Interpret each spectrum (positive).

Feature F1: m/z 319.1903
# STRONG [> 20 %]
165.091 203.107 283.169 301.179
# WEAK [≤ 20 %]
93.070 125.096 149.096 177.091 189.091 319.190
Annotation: Ion formula C19H27O4+; adduct and structure open. Confidence 1.00. Observed at 258 s.
Peak formulas, by exact mass: 319.190 = C19H27O4+ precursor; 301.179 = C19H25O3+ (loss of H2O); 283.169 = C19H23O2+ (loss of 2 H2O); 203.107 = C13H15O2+; 189.091 = C12H13O2+; 177.091 = C11H13O2+; 165.091 = C10H13O2+; 149.096 = C10H13O+; 125.096 = C8H13O+; 93.070 = C7H9+

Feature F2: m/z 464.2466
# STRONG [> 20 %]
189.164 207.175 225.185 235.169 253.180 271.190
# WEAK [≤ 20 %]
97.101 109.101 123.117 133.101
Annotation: Likely formula C21H34O10 ([M+NH4]+, ion C21H38NO10+). Confidence 0.95. Observed at 247 s.
Peak formulas, by exact mass: 271.190 = C15H27O4+; 253.180 = C15H25O3+; 235.169 = C15H23O2+; 225.185 = C14H25O2+; 207.175 = C14H23O+; 189.164 = C14H21+; 133.101 = C10H13+; 123.117 = C9H15+; 109.101 = C8H13+; 97.101 = C7H13+

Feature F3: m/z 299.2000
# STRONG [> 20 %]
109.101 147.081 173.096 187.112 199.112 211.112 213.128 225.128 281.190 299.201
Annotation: Ion formula C20H27O2+; adduct and structure open. Confidence 1.00. Observed at 249 s.
Peak formulas, by exact mass: 299.201 = C20H27O2+ precursor; 281.190 = C20H25O+ (loss of H2O); 225.128 = C16H17O+ (loss of C4H10O); 213.128 = C15H17O+ (loss of C5H10O); 211.112 = C15H15O+ (loss of C5H12O); 199.112 = C14H15O+; 187.112 = C13H15O+; 173.096 = C12H13O+; 147.081 = C10H11O+; 109.101 = C8H13+

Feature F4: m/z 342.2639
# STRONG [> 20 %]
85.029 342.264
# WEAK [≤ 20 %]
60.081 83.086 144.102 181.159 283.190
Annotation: Lipid: CAR 12:1 (C19H35NO4, [M+H]+). Observed at 261 s.
Peak formulas, by exact mass: 342.264 = C19H36NO4+ precursor; 283.190 = C16H27O4+ (loss of C3H9N); 181.159 = C12H21O+; 85.029 = C4H5O2+; 60.081 = C3H10N+

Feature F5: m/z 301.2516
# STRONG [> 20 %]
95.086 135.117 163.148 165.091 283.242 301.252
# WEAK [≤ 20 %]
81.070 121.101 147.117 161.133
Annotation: Tentative composition C21H33O+. Confidence 0.76. Observed at 257 s.
Peak formulas, by exact mass: 301.252 = C21H33O+ precursor; 283.242 = C21H31+ (loss of H2O); 163.148 = C12H19+; 161.133 = C12H17+; 147.117 = C11H15+; 135.117 = C10H15+; 121.101 = C9H13+; 95.086 = C7H11+; 81.070 = C6H9+

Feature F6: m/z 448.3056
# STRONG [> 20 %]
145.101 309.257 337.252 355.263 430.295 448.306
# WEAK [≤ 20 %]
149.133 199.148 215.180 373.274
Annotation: Ion formula C26H42NO5+; adduct and structure open. Likely class: Steroids and steroid derivatives. Confidence 1.00. Observed at 249 s.
Peak formulas, by exact mass: 448.306 = C26H42NO5+ precursor; 430.295 = C26H40NO4+ (loss of H2O); 373.274 = C24H37O3+ (loss of C2H5NO2); 355.263 = C24H35O2+ (loss of C2H7NO3); 337.252 = C24H33O+; 309.257 = C23H33+; 215.180 = C16H23+; 199.148 = C15H19+; 149.133 = C11H17+; 145.101 = C11H13+

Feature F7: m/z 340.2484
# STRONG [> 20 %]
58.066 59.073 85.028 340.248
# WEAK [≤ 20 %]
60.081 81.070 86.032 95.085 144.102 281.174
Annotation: [M+H]+ of CAR 12:2, C19H33NO4 (rule-based lipid annotation). Observed at 246 s.
Peak formulas, by exact mass: 340.248 = C19H34NO4+ precursor; 281.174 = C16H25O4+ (loss of C3H9N); 144.102 = C7H14NO2+; 95.085 = C7H11+; 85.028 = C4H5O2+; 81.070 = C6H9+; 60.081 = C3H10N+; 58.066 = C3H8N+

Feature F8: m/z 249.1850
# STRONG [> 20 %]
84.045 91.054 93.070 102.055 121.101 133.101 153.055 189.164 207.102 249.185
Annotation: Ion formula C16H25O2+; adduct and structure open. Confidence 1.00. Observed at 259 s.
Peak formulas, by exact mass: 249.185 = C16H25O2+ precursor; 189.164 = C14H21+ (loss of C2H4O2); 133.101 = C10H13+; 121.101 = C9H13+; 93.070 = C7H9+; 91.054 = C7H7+

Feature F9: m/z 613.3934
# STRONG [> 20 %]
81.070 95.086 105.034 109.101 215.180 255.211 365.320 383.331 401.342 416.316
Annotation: Likely formula C33H56O10 ([M+H]+, ion C33H57O10+). Likely class: Steroids and steroid derivatives. Confidence 0.90. Observed at 254 s.
Peak formulas, by exact mass: 401.342 = C27H45O2+; 383.331 = C27H43O+; 255.211 = C19H27+; 215.180 = C16H23+; 109.101 = C8H13+; 105.034 = C7H5O+; 95.086 = C7H11+; 81.070 = C6H9+

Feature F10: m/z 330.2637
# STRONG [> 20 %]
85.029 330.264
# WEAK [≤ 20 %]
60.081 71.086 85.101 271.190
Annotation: [M+H]+ of CAR 11:0, C18H35NO4 (rule-based lipid annotation). Observed at 257 s.
Peak formulas, by exact mass: 330.264 = C18H36NO4+ precursor; 271.190 = C15H27O4+ (loss of C3H9N); 85.101 = C6H13+; 85.029 = C4H5O2+; 60.081 = C3H10N+

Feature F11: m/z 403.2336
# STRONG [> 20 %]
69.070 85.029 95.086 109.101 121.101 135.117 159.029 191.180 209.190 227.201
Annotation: Ion formula C20H35O8+; adduct and structure open. Confidence 0.97. Observed at 246 s.
Peak formulas, by exact mass: 227.201 = C14H27O2+; 209.190 = C14H25O+; 191.180 = C14H23+; 159.029 = C6H7O5+; 135.117 = C10H15+; 121.101 = C9H13+; 109.101 = C8H13+; 95.086 = C7H11+; 85.029 = C4H5O2+; 69.070 = C5H9+

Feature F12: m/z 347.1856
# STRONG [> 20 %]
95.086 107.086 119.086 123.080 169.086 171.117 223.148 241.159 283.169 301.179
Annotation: Ion formula C20H27O5+; adduct and structure open. Confidence 1.00. Observed at 248 s.
Peak formulas, by exact mass: 301.179 = C19H25O3+ (loss of CH2O2); 283.169 = C19H23O2+ (loss of CH2O2 + H2O); 241.159 = C17H21O+; 223.148 = C17H19+; 171.117 = C13H15+; 169.086 = C9H13O3+; 123.080 = C8H11O+; 119.086 = C9H11+; 107.086 = C8H11+; 95.086 = C7H11+

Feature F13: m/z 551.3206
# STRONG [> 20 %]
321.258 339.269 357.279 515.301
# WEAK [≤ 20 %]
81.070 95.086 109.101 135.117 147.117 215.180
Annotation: Ion formula C30H47O9+; adduct and structure open. Likely class: Steroids and steroid derivatives. Confidence 1.00. Observed at 258 s.
Peak formulas, by exact mass: 515.301 = C30H43O7+ (loss of 2 H2O); 357.279 = C24H37O2+; 339.269 = C24H35O+; 321.258 = C24H33+; 215.180 = C16H23+; 147.117 = C11H15+; 135.117 = C10H15+; 109.101 = C8H13+; 95.086 = C7H11+; 81.070 = C6H9+

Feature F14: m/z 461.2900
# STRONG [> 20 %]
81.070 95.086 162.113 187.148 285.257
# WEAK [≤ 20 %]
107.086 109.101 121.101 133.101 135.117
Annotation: Ion formula C27H41O6+; adduct and structure open. Likely class: Steroids and steroid derivatives. Confidence 1.00. Observed at 250 s.
Possible structures for C27H44O8 [M+H-2H2O]+ (probability): Pregnanediol glucuronide, CC(O)C1CCC2C3CCC4CC(OC5OC(C(=O)O)C(O)C(O)C5O)CCC4(C)C3CCC12C (27%); other (73%)
Peak formulas, by exact mass: 285.257 = C21H33+; 187.148 = C14H19+; 135.117 = C10H15+; 133.101 = C10H13+; 121.101 = C9H13+; 109.101 = C8H13+; 107.086 = C8H11+; 95.086 = C7H11+; 81.070 = C6H9+

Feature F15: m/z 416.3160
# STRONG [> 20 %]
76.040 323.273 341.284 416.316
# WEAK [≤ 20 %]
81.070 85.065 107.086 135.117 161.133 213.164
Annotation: Ion formula C26H42NO3+; adduct and structure open. Likely class: Steroids and steroid derivatives. Confidence 1.00. Observed at 261 s.
Peak formulas, by exact mass: 416.316 = C26H42NO3+ precursor; 341.284 = C24H37O+ (loss of C2H5NO2); 323.273 = C24H35+ (loss of C2H7NO3); 213.164 = C16H21+; 161.133 = C12H17+; 135.117 = C10H15+; 107.086 = C8H11+; 85.065 = C5H9O+; 81.070 = C6H9+; 76.040 = C2H6NO2+

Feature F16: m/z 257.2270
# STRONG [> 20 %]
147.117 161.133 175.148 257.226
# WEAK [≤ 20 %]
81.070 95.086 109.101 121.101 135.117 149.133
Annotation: Ion formula C19H29+; adduct and structure open. Likely class: Steroids and steroid derivatives. Confidence 1.00. Observed at 248 s.
Possible structures (probability): Androstane-3,17-diol, CC12CCC3C(CCC4CC(O)CCC43C)C1CCC2O as [M+H-2H2O]+ (10%); CC12CCCC1C1CC=C3CC(O)CCC3(C)C1CC2 as [M+H-H2O]+ (9%); CC12CCCC=C1CCC1C2CCC2(C)C(O)CCC12 as [M+H-H2O]+ (9%); other (72%)
Peak formulas, by exact mass: 257.226 = C19H29+ precursor; 175.148 = C13H19+ (loss of C6H10); 161.133 = C12H17+ (loss of C7H12); 149.133 = C11H17+; 147.117 = C11H15+; 135.117 = C10H15+; 121.101 = C9H13+; 109.101 = C8H13+; 95.086 = C7H11+; 81.070 = C6H9+

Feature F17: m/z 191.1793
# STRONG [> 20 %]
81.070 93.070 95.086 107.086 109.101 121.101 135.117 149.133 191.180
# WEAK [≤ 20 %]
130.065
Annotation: Ion formula C14H23+; adduct and structure open. Confidence 1.00. Observed at 247 s.
Peak formulas, by exact mass: 191.180 = C14H23+ precursor; 149.133 = C11H17+ (loss of C3H6); 135.117 = C10H15+ (loss of C4H8); 121.101 = C9H13+ (loss of C5H10); 109.101 = C8H13+ (loss of C6H10); 107.086 = C8H11+ (loss of C6H12); 95.086 = C7H11+ (loss of C7H12); 93.070 = C7H9+ (loss of C7H14); 81.070 = C6H9+

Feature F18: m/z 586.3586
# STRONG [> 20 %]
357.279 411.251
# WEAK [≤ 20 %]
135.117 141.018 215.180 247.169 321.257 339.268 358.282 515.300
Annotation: Likely formula C30H48O10 ([M+NH4]+, ion C30H52NO10+). Likely class: Steroids and steroid derivatives. Confidence 0.97. Observed at 257 s.
Possible structures for C30H48O10 [M+NH4]+ (probability): CC(CCC(=O)O)C1CCC2C3C(O)CC4CC(OC5OC(C(=O)O)C(O)C(O)C5O)CCC4(C)C3CCC12C (14%); chenodeoxycholoyl-24-O-(beta-glucuronate), CC(CCC(=O)OC1OC(C(=O)O)C(O)C(O)C1O)C1CCC2C3C(O)CC4CC(O)CCC4(C)C3CCC12C (11%); hyodeoxycholate 6-O-(beta-glucuronate), CC(CCC(=O)O)C1CCC2C3CC(OC4OC(C(=O)O)C(O)C(O)C4O)C4CC(O)CCC4(C)C3CCC12C (6%); deoxycholic acid 3-glucuronide, CC(CCC(=O)O)C1CCC2C3CCC4CC(OC5OC(C(=O)O)C(O)C(O)C5O)CCC4(C)C3CC(O)C12C (5%); other (64%)
Peak formulas, by exact mass: 515.300 = C30H43O7+ (loss of H9NO3); 357.279 = C24H37O2+; 321.257 = C24H33+; 247.169 = C16H23O2+; 215.180 = C16H23+; 141.018 = C6H5O4+; 135.117 = C10H15+

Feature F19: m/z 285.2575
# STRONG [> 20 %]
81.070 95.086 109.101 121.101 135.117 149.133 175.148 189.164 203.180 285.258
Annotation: Ion formula C21H33+; adduct and structure open. Likely class: Steroids and steroid derivatives. Confidence 1.00. Observed at 262 s.
Peak formulas, by exact mass: 285.258 = C21H33+ precursor; 203.180 = C15H23+ (loss of C6H10); 189.164 = C14H21+ (loss of C7H12); 175.148 = C13H19+; 149.133 = C11H17+; 135.117 = C10H15+; 121.101 = C9H13+; 109.101 = C8H13+; 95.086 = C7H11+; 81.070 = C6H9+

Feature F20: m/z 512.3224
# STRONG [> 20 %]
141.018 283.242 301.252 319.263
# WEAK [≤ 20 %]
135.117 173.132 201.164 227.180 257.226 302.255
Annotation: Likely formula C27H42O8 ([M+NH4]+, ion C27H46NO8+). Likely class: Steroids and steroid derivatives. Confidence 0.97. Observed at 257 s.
Possible structures for C27H42O8 [M+NH4]+ (probability): CC(=O)C1CCC2C3CCC4CC(OC5OC(C(=O)O)C(O)C(O)C5O)CCC4(C)C3CCC12C (in silico) (19%); other (81%)
Peak formulas, by exact mass: 319.263 = C21H35O2+; 301.252 = C21H33O+; 283.242 = C21H31+; 257.226 = C19H29+; 227.180 = C17H23+; 201.164 = C15H21+; 173.132 = C13H17+; 141.018 = C6H5O4+; 135.117 = C10H15+

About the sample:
Source: Homo sapiens
Acquired on: Q Exactive
Study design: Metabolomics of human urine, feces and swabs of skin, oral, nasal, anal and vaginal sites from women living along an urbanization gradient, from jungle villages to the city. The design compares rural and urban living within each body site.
Material: urine
Clinical group: healthy
Extract: methanol
Method: C18 positive ESI, Q Exactive
Study: Amerindians UrbanizationGradient
MassIVE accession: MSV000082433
